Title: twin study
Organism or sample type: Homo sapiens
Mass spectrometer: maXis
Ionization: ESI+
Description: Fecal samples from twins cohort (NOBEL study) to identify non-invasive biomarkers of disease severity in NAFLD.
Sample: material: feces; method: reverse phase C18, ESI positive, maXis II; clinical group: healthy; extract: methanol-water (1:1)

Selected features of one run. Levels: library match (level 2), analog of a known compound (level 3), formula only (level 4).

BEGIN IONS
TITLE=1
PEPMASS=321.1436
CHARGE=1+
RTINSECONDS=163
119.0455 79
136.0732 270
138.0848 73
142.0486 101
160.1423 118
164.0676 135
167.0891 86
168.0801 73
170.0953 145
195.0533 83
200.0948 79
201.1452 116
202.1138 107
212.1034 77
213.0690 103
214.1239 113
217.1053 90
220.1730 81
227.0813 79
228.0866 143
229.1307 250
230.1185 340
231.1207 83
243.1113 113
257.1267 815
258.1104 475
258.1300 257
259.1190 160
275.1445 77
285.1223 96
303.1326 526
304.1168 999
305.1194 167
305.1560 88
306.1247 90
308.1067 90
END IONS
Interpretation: Tentative composition C16H21N2O5+.
Fragment ions: m/z 119.0455 C3H7N2O3+; m/z 142.0486 C6H8NO3+; m/z 167.0891 C6H15O5+; m/z 168.0801 C12H10N+; m/z 170.0953 C12H12N+; m/z 217.1053 C10H17O5+; m/z 227.0813 C13H11N2O2+ (loss of C3H10O3); m/z 228.0866 C10H14NO5+ (loss of C6H7N); m/z 229.1307 C14H17N2O+ (loss of C2H4O4); m/z 243.1113 C14H15N2O2+ (loss of C2H6O3); m/z 257.1267 C15H17N2O2+ (loss of CH2O2 + H2O); m/z 258.1104 C15H16NO3+ (loss of CH5NO2); m/z 285.1223 C16H17N2O3+ (loss of 2 H2O); m/z 303.1326 C16H19N2O4+ (loss of H2O); m/z 304.1168 C16H18NO5+ (loss of NH3)

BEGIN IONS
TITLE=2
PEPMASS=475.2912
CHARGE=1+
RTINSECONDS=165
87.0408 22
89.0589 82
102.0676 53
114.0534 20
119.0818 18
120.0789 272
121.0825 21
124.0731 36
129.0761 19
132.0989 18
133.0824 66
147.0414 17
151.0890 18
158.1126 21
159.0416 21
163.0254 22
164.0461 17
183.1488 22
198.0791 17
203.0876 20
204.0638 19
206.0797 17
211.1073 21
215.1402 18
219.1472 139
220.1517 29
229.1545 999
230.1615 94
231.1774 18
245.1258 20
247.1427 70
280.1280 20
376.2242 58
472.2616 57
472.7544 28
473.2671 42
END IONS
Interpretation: Ion C25H39N4O5+, likely [M+H]+ of C25H38N4O5; structure open.
Possible structures for C25H38N4O5 [M+H]+ (probability): CCC(C)C(NC(=O)C1CCCN1C(=O)C(Cc1ccccc1)NC(=O)C(N)C(C)C)C(=O)O (in silico) (12%); CC(C)CC(NC(=O)C1CCCN1C(=O)C(Cc1ccccc1)NC(=O)C(N)C(C)C)C(=O)O (in silico) (5%); other (83%)
Fragment ions: m/z 120.0789 C8H10N+; m/z 219.1472 C13H19N2O+; m/z 229.1545 C11H21N2O3+; m/z 247.1427 C14H19N2O2+

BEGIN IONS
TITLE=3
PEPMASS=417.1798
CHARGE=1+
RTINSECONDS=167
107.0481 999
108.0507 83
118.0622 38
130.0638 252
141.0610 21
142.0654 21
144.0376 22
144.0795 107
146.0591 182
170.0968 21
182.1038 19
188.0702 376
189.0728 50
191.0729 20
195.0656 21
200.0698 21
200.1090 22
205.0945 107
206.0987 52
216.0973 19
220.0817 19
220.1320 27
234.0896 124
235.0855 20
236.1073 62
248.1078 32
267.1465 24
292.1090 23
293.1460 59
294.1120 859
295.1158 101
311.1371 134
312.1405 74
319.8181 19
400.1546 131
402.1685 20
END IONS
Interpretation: Ion C25H25N2O4+, likely [M+H]+ of C25H24N2O4; structure open.
Fragment ions: m/z 107.0481 C7H7O+; m/z 130.0638 C9H8N+; m/z 144.0795 C10H10N+; m/z 146.0591 C9H8NO+; m/z 188.0702 C11H10NO2+; m/z 205.0945 C11H13N2O2+; m/z 234.0896 C16H12NO+; m/z 236.1073 C16H14NO+; m/z 294.1120 C18H16NO3+; m/z 311.1371 C18H19N2O3+; m/z 400.1546 C25H22NO4+ (loss of NH3)

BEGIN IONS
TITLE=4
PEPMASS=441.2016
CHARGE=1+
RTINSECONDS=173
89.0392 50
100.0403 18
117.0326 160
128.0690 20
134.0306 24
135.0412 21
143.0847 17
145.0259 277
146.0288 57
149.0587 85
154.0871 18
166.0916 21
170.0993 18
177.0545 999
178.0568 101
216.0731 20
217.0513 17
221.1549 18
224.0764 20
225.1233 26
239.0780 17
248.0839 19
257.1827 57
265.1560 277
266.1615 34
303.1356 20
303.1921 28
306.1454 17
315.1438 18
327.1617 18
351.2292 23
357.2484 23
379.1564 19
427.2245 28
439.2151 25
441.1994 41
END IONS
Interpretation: Tentative: Diferuloyl putrescine (C24H28N2O6, [M+H]+), COc1cc(C=CC(=O)NCCCCNC(=O)C=Cc2ccc(O)c(OC)c2)ccc1O, or a close isomer.
Fragment ions: m/z 117.0326 C8H5O+; m/z 145.0259 C9H5O2+; m/z 149.0587 C9H9O2+; m/z 177.0545 C10H9O3+; m/z 265.1560 C19H21O+; m/z 441.1994 C24H29N2O6+ (precursor)

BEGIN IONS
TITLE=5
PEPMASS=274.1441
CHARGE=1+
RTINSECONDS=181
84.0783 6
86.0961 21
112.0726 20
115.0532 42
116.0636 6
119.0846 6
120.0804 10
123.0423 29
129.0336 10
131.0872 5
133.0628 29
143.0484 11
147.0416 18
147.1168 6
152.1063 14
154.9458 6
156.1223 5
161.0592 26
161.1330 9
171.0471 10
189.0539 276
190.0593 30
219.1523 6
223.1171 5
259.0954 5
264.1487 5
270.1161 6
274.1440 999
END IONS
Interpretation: The ion is C16H20NO3+.
Fragment ions: m/z 86.0961 C5H12N+; m/z 115.0532 C9H7+; m/z 123.0423 C7H7O2+; m/z 133.0628 C9H9O+; m/z 147.0416 C9H7O2+; m/z 152.1063 C9H14NO+; m/z 161.0592 C10H9O2+; m/z 189.0539 C11H9O3+ (loss of C5H11N); m/z 274.1440 C16H20NO3+ (precursor)

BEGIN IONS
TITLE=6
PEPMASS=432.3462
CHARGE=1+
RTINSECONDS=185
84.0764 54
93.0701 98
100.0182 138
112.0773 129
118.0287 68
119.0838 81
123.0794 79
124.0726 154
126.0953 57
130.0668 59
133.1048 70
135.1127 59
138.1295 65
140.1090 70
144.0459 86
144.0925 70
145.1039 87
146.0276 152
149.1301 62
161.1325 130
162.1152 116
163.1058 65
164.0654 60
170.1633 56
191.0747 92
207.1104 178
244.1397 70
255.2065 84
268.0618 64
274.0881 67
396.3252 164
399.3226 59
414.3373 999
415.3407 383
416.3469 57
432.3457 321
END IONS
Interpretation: The ion is C27H46NO3+.
Fragment ions: m/z 93.0701 C7H9+; m/z 118.0287 C7H4NO+; m/z 119.0838 C9H11+; m/z 123.0794 C8H11O+; m/z 149.1301 C11H17+; m/z 161.1325 C12H17+; m/z 396.3252 C27H42NO+ (loss of 2 H2O); m/z 414.3373 C27H44NO2+ (loss of H2O); m/z 432.3457 C27H46NO3+ (precursor)

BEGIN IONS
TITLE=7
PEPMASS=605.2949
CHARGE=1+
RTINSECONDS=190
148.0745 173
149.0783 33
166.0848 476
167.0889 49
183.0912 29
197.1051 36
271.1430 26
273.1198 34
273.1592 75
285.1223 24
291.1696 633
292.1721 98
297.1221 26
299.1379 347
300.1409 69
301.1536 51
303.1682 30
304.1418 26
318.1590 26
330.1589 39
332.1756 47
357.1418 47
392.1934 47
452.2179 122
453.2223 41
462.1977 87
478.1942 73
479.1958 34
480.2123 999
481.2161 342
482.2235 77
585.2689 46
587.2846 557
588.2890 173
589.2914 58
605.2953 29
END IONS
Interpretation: Ion C33H41N4O7+, likely [M+H]+ of C33H40N4O7; structure open. Likely class: Tetrapyrroles and derivatives.
Fragment ions: m/z 148.0745 C9H10NO+; m/z 166.0848 C9H12NO2+; m/z 273.1592 C16H21N2O2+; m/z 299.1379 C17H19N2O3+; m/z 301.1536 C17H21N2O3+; m/z 332.1756 C21H22N3O+; m/z 357.1418 C19H21N2O5+; m/z 392.1934 C23H26N3O3+; m/z 462.1977 C26H28N3O5+; m/z 482.2235 C26H32N3O6+; m/z 587.2846 C33H39N4O6+ (loss of H2O); m/z 605.2953 C33H41N4O7+ (precursor)

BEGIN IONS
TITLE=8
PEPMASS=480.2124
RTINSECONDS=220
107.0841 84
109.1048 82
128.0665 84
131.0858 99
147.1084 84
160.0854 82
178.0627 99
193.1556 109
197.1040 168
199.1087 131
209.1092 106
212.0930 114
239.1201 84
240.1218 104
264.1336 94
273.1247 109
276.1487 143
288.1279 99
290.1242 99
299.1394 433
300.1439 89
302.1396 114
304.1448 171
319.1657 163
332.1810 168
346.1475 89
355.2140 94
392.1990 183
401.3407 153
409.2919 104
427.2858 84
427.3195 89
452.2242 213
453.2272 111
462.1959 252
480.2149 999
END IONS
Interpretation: No annotation.

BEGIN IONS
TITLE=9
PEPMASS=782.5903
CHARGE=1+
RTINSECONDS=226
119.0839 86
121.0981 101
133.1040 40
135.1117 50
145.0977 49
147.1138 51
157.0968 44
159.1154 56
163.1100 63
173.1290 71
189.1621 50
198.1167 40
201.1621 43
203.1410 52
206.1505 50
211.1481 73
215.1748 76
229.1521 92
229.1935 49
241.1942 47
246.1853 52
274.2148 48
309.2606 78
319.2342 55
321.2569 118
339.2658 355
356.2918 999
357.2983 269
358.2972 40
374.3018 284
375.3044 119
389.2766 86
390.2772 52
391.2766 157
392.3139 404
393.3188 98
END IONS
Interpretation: The ion is C48H80NO7+. Likely class: Steroids and steroid derivatives.
Fragment ions: m/z 119.0839 C9H11+; m/z 159.1154 C12H15+; m/z 163.1100 C11H15O+; m/z 189.1621 C14H21+; m/z 201.1621 C15H21+; m/z 203.1410 C14H19O+; m/z 211.1481 C16H19+; m/z 229.1935 C17H25+; m/z 241.1942 C18H25+; m/z 246.1853 C16H24NO+; m/z 274.2148 C18H28NO+; m/z 321.2569 C24H33+; m/z 339.2658 C24H35O+; m/z 356.2918 C24H38NO+; m/z 357.2983 C21H41O4+; m/z 374.3018 C24H40NO2+; m/z 390.2772 C27H36NO+; m/z 392.3139 C24H42NO3+

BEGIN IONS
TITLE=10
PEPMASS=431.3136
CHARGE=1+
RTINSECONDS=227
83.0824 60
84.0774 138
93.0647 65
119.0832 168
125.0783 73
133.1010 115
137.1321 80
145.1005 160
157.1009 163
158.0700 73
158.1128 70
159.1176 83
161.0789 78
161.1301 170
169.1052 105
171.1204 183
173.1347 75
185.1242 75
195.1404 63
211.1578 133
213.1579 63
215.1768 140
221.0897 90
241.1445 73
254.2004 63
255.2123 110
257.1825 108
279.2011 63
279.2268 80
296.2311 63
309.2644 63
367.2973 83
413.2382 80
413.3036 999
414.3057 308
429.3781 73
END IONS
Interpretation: The ion is C27H43O4+.
Fragment ions: m/z 133.1010 C10H13+; m/z 137.1321 C10H17+; m/z 145.1005 C11H13+; m/z 157.1009 C12H13+; m/z 161.0789 C7H13O4+; m/z 161.1301 C12H17+; m/z 215.1768 C16H23+; m/z 367.2973 C26H39O+ (loss of CH2O2 + H2O); m/z 413.3036 C27H41O3+ (loss of H2O)

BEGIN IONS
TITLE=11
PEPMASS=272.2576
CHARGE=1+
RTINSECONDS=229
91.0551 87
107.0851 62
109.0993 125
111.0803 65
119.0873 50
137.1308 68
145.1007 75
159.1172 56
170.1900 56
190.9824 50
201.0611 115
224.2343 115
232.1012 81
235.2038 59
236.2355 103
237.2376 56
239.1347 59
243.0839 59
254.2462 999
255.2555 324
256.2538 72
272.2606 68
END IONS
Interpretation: Ion C16H34NO2+, likely [M+H]+ of C16H33NO2; structure open.
Fragment ions: m/z 107.0851 C8H11+; m/z 109.0993 C8H13+; m/z 111.0803 C7H11O+; m/z 137.1308 C10H17+; m/z 170.1900 C11H24N+; m/z 224.2343 C15H30N+ (loss of CH4O2); m/z 236.2355 C16H30N+ (loss of 2 H2O); m/z 254.2462 C16H32NO+ (loss of H2O)

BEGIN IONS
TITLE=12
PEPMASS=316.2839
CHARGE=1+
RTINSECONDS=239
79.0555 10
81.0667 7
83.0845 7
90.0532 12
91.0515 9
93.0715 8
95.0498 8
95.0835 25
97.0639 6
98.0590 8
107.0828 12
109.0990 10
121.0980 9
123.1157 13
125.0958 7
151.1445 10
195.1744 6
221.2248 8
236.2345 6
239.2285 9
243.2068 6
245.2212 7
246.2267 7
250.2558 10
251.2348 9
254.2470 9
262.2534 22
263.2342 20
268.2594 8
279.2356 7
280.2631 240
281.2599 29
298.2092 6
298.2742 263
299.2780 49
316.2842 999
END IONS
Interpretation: Ion C18H38NO3+, likely [M+H]+ of C18H37NO3; structure open.
Possible structures for C18H37NO3 [M+H]+ (probability): Prosopine, CC(O)CCCCCCCCCCC1CCC(O)C(CO)N1 (22%); other (78%)
Fragment ions: m/z 90.0532 C3H8NO2+; m/z 95.0835 C7H11+; m/z 123.1157 C9H15+; m/z 263.2342 C18H31O+ (loss of 2 H2O + NH3); m/z 280.2631 C18H34NO+ (loss of 2 H2O); m/z 298.2742 C18H36NO2+ (loss of H2O); m/z 316.2842 C18H38NO3+ (precursor)

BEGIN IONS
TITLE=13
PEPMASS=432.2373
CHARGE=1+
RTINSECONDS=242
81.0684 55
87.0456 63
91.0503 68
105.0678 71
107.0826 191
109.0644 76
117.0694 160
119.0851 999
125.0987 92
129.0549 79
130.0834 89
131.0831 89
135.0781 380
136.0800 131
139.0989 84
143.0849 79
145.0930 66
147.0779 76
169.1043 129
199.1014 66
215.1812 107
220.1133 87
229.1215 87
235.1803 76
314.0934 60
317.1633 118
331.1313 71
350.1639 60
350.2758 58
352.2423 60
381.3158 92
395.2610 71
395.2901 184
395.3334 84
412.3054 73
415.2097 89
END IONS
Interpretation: The ion is C24H34NO6+.
Fragment ions: m/z 81.0684 C6H9+; m/z 105.0678 C8H9+; m/z 109.0644 C7H9O+; m/z 117.0694 C9H9+; m/z 119.0851 C9H11+; m/z 129.0549 C6H9O3+; m/z 135.0781 C9H11O+; m/z 143.0849 C11H11+; m/z 229.1215 C15H17O2+; m/z 415.2097 C24H31O6+ (loss of NH3)

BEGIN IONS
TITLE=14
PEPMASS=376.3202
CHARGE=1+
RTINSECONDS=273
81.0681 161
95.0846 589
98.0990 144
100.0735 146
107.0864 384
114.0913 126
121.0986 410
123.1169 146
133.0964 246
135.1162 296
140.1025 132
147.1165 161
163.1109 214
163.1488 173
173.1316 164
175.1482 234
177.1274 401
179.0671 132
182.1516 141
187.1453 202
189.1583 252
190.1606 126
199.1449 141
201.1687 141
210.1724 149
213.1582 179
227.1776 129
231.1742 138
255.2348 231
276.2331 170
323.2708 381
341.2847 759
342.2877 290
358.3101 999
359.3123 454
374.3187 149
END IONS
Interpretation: Ion C24H42NO2+, likely [M+H]+ of C24H41NO2; structure open. Likely class: Steroids and steroid derivatives.
Possible structures for C24H41NO2 [M+H]+ (probability): CC(CCC(N)=O)C1CCC2C3CCC4CC(O)CCC4(C)C3CCC12C (45%); CC(CCC(N)=O)C1CCC2C3C(O)CC4CCCCC4(C)C3CCC12C (22%); CNC(=O)CCC(C)C1CCC2C1CCC1C2CCC2CC(O)CCC21C (3%); other (30%)
Fragment ions: m/z 81.0681 C6H9+; m/z 95.0846 C7H11+; m/z 100.0735 C5H10NO+; m/z 114.0913 C6H12NO+; m/z 123.1169 C9H15+; m/z 135.1162 C10H15+; m/z 147.1165 C11H15+; m/z 163.1109 C11H15O+; m/z 173.1316 C13H17+; m/z 175.1482 C13H19+; m/z 177.1274 C12H17O+; m/z 182.1516 C11H20NO+; m/z 187.1453 C14H19+; m/z 199.1449 C15H19+; m/z 231.1742 C16H23O+; m/z 323.2708 C24H35+ (loss of 2 H2O + NH3); m/z 358.3101 C24H40NO+ (loss of H2O)

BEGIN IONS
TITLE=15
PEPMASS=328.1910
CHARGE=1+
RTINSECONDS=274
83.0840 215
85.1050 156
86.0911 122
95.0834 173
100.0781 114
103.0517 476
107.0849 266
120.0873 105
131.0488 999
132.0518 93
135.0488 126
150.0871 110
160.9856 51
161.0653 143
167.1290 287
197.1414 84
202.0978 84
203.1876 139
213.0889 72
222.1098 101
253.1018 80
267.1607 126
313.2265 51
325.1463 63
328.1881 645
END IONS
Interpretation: The ion is C20H26NO3+.
Fragment ions: m/z 83.0840 C6H11+; m/z 95.0834 C7H11+; m/z 107.0849 C8H11+; m/z 131.0488 C9H7O+; m/z 213.0889 C14H13O2+; m/z 222.1098 C12H16NO3+; m/z 328.1881 C20H26NO3+ (precursor)

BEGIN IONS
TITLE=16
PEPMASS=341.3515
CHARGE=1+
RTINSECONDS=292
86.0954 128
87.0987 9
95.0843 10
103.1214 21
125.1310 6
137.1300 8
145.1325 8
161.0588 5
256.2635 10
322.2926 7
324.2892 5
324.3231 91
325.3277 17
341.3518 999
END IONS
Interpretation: Ion C21H45N2O+, likely [M+H]+ of C21H44N2O; structure open.
Possible structures for C21H44N2O [M+H]+ (probability): N-(5-aminopentyl)hexadecanamide, CCCCCCCCCCCCCCCC(=O)NCCCCCN (in silico) (11%); other (89%)
Fragment ions: m/z 86.0954 C5H12N+; m/z 95.0843 C7H11+; m/z 103.1214 C5H15N2+; m/z 125.1310 C9H17+; m/z 137.1300 C10H17+; m/z 145.1325 C7H17N2O+; m/z 256.2635 C16H34NO+ (loss of C5H11N); m/z 324.3231 C21H42NO+ (loss of NH3); m/z 341.3518 C21H45N2O+ (precursor)

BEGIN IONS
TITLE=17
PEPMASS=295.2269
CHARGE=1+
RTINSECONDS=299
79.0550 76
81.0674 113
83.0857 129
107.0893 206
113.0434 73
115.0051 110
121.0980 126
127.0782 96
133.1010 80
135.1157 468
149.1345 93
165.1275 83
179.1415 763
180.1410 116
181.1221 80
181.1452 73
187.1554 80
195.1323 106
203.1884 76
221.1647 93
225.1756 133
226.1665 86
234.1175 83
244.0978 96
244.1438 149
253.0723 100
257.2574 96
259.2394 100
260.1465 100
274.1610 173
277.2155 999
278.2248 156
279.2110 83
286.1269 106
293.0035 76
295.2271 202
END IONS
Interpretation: The ion is C18H31O3+.
Fragment ions: m/z 79.0550 C6H7+; m/z 83.0857 C6H11+; m/z 133.1010 C10H13+; m/z 135.1157 C10H15+; m/z 165.1275 C11H17O+; m/z 179.1415 C12H19O+; m/z 181.1221 C11H17O2+; m/z 277.2155 C18H29O2+ (loss of H2O); m/z 295.2271 C18H31O3+ (precursor)

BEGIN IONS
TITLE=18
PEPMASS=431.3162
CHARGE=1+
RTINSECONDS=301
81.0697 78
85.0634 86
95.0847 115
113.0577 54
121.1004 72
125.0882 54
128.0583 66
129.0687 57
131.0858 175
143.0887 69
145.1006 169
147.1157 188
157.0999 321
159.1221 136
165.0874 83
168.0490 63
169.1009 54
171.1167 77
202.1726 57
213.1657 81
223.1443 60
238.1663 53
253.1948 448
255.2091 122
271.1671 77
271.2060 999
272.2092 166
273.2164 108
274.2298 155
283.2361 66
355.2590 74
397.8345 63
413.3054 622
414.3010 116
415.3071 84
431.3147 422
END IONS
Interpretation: The ion is C27H43O4+. Likely class: Steroids and steroid derivatives.
Fragment ions: m/z 81.0697 C6H9+; m/z 85.0634 C5H9O+; m/z 95.0847 C7H11+; m/z 113.0577 C6H9O2+; m/z 121.1004 C9H13+; m/z 129.0687 C10H9+; m/z 131.0858 C10H11+; m/z 145.1006 C11H13+; m/z 147.1157 C11H15+; m/z 157.0999 C12H13+; m/z 169.1009 C13H13+; m/z 171.1167 C13H15+; m/z 253.1948 C19H25+; m/z 255.2091 C19H27+; m/z 271.1671 C18H23O2+; m/z 271.2060 C19H27O+; m/z 355.2590 C24H35O2+ (loss of C3H8O2); m/z 413.3054 C27H41O3+ (loss of H2O); m/z 431.3147 C27H43O4+ (precursor)
